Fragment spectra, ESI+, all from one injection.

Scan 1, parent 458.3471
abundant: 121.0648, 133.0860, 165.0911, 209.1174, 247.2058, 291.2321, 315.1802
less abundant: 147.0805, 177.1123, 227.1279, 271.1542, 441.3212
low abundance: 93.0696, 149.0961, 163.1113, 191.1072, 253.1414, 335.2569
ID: Likely formula C25H44O6 ([M+NH4]+, ion C25H48NO6+). Retention time: 417 s.
Structure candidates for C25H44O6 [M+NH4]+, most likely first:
43% CCCCCCC(C)(C)c1ccc(OCCOCCOCCOCCOCCO)cc1
11% CCCCCCCCCc1ccc(OCCOCCOCCOCCOCCO)cc1
4% CCCCCC(C)(CC)c1ccc(OCCOCCOCCOCCOCCO)cc1
4% CCC(C)CCC(CC)c1ccc(OCCOCCOCCOCCOCCO)cc1
38% something else

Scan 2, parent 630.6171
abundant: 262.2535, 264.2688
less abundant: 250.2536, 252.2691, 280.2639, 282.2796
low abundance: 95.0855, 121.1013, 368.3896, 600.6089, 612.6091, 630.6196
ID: ceramide; Cer 42:2;O2; C42H81NO3; [M+H-H2O]+. Sum composition; the individual chains are not resolved. Retention time: 1473 s.

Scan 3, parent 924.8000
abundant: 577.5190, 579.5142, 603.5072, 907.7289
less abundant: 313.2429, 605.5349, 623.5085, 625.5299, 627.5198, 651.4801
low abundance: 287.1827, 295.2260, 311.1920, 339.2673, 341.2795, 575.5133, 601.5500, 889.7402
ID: Likely formula C59H102O6 ([M+NH4]+, ion C59H106NO6+). Retention time: 1668 s.

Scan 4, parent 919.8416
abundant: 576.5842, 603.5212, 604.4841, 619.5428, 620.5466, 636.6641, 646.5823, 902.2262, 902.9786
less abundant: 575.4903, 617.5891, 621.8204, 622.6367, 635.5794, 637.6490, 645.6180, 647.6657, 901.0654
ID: The ion is C57H111N2O6+. Another ion of the same compound would help confirm this. Retention time: 1718 s.

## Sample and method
Mass spectrometer: LTQ Velos ETD
Run type: pooled QC
Method: LC-MS/MS lipidomics positive mode
Study: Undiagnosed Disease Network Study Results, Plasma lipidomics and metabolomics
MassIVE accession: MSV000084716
